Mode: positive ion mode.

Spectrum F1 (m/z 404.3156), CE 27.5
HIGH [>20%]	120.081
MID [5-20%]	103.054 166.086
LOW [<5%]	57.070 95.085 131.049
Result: Marker ions: 120.081 phenylalanine immonium. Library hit: Phe-C16:0; C25H41NO3; [M+H]+; O=C(CCCCCCCCCCCCCCC)NC(Cc1ccccc1)C(=O)O. The spectrum does not separate it from FA 16:0 amide of phenylalanine.

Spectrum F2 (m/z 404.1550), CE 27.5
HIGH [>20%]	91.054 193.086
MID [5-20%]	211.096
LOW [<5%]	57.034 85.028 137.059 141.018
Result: Assigned ions: 193.086 C11H13O3+, 91.054 C7H7+. Likely formula C17H22O10 ([M+NH4]+, ion C17H26NO10+).
Ranked candidates for C17H22O10 [M+NH4]+: 0.07 O=C(Cc1ccccc1)OCC(CO)OC1OC(C(=O)O)C(O)C(O)C1O (in silico); 0.04 O=C(Cc1ccccc1)OCC(O)COC1OC(C(=O)O)C(O)C(O)C1O (in silico); 0.89 none of these

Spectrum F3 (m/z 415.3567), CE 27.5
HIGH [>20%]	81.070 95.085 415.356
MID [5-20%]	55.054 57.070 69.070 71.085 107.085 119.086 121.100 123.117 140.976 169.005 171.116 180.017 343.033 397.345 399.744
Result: Assigned ions: 119.086 C9H11+, 95.085 C7H11+, 81.070 C6H9+. Composition C28H47O2+; not identified further.

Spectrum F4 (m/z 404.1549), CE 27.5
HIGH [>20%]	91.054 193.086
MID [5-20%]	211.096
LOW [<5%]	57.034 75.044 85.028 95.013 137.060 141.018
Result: Fragment formulas: 193.086 C11H13O3+, 91.054 C7H7+. Likely formula C17H22O10 ([M+NH4]+, ion C17H26NO10+). Class: Organooxygen compounds.

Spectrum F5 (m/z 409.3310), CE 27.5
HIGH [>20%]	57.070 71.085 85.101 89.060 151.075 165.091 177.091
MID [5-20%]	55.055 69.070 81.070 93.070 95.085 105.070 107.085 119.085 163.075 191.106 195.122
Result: Best formula C25H44O4 as [M+H]+; not identified further.

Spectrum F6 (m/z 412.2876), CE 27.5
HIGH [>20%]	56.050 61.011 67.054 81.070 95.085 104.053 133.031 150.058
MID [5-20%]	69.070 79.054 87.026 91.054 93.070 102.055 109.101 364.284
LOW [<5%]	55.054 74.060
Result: Assigned ions: 150.058 C5H12NO2S+, 133.031 C5H9O2S+, 104.053 C4H10NS+, 81.070 C6H9+, 61.011 C2H5S+, 56.050 C3H6N+. C23H41NO3S, seen as [M+H]+: FA 18:2 amide of methionine.

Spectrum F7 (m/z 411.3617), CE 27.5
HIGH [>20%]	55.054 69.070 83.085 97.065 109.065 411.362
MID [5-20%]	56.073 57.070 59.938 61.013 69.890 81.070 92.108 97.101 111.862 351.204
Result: Main product ions: 109.065 C7H9O+, 97.065 C6H9O+, 83.085 C6H11+, 55.054 C4H7+. Composition C29H47O+; not identified further. Class: Steroids and steroid derivatives.

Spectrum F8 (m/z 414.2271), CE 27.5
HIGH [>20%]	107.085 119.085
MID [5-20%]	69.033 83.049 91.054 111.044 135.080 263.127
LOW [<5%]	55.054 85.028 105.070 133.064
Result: Fragment formulas: 119.085 C9H11+, 107.085 C8H11+. Composition C24H32NO5+; not identified further.

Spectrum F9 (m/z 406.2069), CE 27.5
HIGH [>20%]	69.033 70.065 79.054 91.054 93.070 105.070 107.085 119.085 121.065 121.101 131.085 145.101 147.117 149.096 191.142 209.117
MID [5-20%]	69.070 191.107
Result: Main product ions: 209.117 C12H17O3+, 131.085 C10H11+. Composition C18H32NO9+; not identified further.

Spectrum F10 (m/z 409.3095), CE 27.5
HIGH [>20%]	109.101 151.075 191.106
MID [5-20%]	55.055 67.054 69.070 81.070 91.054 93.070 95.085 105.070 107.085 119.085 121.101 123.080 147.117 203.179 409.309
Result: Peaks explained: 191.106 C12H15O2+, 151.075 C9H11O2+, 109.101 C8H13+, 105.070 C8H9+, 95.085 C7H11+, 67.054 C5H7+. Composition C28H41O2+; not identified further.

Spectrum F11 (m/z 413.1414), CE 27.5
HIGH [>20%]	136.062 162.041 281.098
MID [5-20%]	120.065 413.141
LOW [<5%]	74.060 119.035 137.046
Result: Assigned ions: 162.041 C6H4N5O+, 136.062 C5H6N5+, 120.065 C4H10NO3+, 119.035 C5H3N4+. Neutral formula C15H20N6O8 ([M+H]+); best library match N6-Threonylcarbamoyladenosine, SMILES CC(O)C(NC(=O)Nc1ncnc2c1ncn2C1OC(CO)C(O)C1O)C(=O)O. Compound class: Purine nucleosides.

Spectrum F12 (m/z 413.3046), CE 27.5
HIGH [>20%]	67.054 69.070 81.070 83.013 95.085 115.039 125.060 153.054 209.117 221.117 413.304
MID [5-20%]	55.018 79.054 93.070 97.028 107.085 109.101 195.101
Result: Fragments: 153.054 C8H9O3+, 83.013 C4H3O2+, 81.070 C6H9+. Composition C27H41O3+; not identified further. Class: Prenol lipids.

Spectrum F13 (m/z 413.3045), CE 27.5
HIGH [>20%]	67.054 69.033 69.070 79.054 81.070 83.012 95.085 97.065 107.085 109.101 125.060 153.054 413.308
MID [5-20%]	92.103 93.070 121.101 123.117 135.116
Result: Peaks explained: 153.054 C8H9O3+, 81.070 C6H9+. Composition C27H41O3+; not identified further. Class: Prenol lipids.

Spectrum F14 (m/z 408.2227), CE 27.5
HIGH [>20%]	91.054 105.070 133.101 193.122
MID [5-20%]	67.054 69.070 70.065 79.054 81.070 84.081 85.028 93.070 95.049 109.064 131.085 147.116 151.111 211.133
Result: Fragment formulas: 133.101 C10H13+, 105.070 C8H9+, 91.054 C7H7+. Likely formula C18H30O9 ([M+NH4]+, ion C18H34NO9+). Class: Fatty Acyls.

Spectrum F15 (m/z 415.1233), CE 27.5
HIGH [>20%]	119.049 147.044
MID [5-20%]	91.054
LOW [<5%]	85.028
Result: Main product ions: 147.044 C9H7O2+, 119.049 C8H7O+, 91.054 C7H7+. Composition C18H23O11+; not identified further.

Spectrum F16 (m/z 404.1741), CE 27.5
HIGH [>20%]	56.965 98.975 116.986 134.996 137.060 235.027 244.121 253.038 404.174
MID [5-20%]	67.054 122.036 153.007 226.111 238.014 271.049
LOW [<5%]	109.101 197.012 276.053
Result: No confident match or formula.

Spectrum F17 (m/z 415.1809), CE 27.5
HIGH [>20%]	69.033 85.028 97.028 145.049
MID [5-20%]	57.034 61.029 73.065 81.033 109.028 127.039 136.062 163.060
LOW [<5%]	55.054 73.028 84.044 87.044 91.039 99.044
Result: Likely formula C16H30O12 ([M+H]+, ion C16H31O12+).
Ranked candidates for C16H30O12 [M+H]+: 0.10 OCCCCOC1OC(COC2OC(CO)C(O)C(O)C2O)C(O)C(O)C1O; 0.06 OCC1OC(OCCCCOC2OC(CO)C(O)C(O)C2O)C(O)C(O)C1O; 0.84 none of these

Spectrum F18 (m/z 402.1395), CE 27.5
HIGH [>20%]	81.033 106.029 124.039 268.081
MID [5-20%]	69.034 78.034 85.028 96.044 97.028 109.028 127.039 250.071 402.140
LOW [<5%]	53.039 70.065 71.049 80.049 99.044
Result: Peaks explained: 268.081 C12H14NO6+, 250.071 C12H12NO5+, 124.039 C6H6NO2+, 106.029 C6H4NO+, 81.033 C5H5O+, 69.034 C4H5O+. Best ion formula, uncertain: C17H24NO10+.

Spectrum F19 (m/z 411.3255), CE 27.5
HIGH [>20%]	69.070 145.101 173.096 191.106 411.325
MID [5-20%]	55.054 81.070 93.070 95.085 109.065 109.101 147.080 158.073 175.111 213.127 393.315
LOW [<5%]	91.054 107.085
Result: Main product ions: 191.106 C12H15O2+, 173.096 C12H13O+, 145.101 C11H13+, 69.070 C5H9+. Composition C28H43O2+; not identified further. Class: Steroids and steroid derivatives.

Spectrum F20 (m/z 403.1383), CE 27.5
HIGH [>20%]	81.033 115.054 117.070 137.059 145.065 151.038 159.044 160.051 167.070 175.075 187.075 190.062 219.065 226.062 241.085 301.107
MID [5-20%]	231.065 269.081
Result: Fragment formulas: 241.085 C15H13O3+, 175.075 C11H11O2+, 167.070 C9H11O3+, 115.054 C9H7+. Likely formula C21H22O8 ([M+H]+, ion C21H23O8+).

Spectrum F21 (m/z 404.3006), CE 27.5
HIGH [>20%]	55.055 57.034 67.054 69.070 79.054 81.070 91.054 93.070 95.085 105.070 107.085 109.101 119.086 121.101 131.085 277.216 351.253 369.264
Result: Fragment formulas: 369.264 C21H37O5+, 95.085 C7H11+, 93.070 C7H9+, 81.070 C6H9+, 79.054 C6H7+, 67.054 C5H7+. Likely formula C21H38O6 ([M+NH4]+, ion C21H42NO6+).

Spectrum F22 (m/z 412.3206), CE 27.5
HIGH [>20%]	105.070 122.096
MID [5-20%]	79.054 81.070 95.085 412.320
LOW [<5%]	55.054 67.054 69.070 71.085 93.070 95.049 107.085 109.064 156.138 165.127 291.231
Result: Fragment formulas: 122.096 C8H12N+, 105.070 C8H9+, 95.085 C7H11+, 81.070 C6H9+, 79.054 C6H7+, 67.054 C5H7+. Composition C27H42NO2+; not identified further. Class: Fatty Acyls.

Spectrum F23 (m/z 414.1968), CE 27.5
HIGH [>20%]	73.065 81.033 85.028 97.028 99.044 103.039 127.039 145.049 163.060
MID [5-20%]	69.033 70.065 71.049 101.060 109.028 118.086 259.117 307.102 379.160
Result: Likely formula C16H28O11 ([M+NH4]+, ion C16H32NO11+).

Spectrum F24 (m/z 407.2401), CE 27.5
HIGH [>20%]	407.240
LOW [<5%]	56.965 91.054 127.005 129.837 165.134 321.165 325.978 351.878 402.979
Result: Not annotated.

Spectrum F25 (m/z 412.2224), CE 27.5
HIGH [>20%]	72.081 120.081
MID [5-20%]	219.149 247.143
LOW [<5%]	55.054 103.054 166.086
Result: Peaks explained: 219.149 C13H19N2O+, 120.081 C8H10N+, 72.081 C4H10N+. Likely formula C23H29N3O4 ([M+H]+, ion C23H30N3O4+).
Ranked candidates for C23H29N3O4 [M+H]+: 0.30 Val-Phe-Phe, CC(C)C(N)C(=O)NC(Cc1ccccc1)C(=O)NC(Cc1ccccc1)C(=O)O; 0.04 Phe-Val-Phe, CC(C)C(NC(=O)C(N)Cc1ccccc1)C(=O)NC(Cc1ccccc1)C(=O)O; 0.66 none of these

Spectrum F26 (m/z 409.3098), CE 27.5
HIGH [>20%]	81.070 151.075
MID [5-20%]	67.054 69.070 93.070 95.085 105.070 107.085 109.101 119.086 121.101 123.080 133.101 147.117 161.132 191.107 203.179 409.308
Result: Fragment formulas: 151.075 C9H11O2+, 81.070 C6H9+. Composition C28H41O2+; not identified further.

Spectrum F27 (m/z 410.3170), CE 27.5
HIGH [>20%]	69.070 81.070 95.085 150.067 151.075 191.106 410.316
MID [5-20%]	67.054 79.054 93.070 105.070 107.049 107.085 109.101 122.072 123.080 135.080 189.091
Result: Main product ions: 191.106 C12H15O2+, 151.075 C9H11O2+, 95.085 C7H11+, 81.070 C6H9+. Level 4: C28H42O2+.

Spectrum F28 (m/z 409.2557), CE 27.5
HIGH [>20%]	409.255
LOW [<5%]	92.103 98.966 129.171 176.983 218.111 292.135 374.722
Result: No annotation.

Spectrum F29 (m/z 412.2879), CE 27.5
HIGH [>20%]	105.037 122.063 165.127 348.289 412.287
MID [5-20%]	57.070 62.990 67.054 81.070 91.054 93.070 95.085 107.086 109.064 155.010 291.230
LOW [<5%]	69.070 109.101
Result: Assigned ions: 348.289 C22H38NO2+, 105.037 C4H9OS+. Best ion formula, uncertain: C23H42NO3S+.

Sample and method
Organism listed for the study: Triticum aestivum
MS platform: Q Exactive
Study: Reference metabolome of Triticum aestivum, several tissues, redundant spectra removed
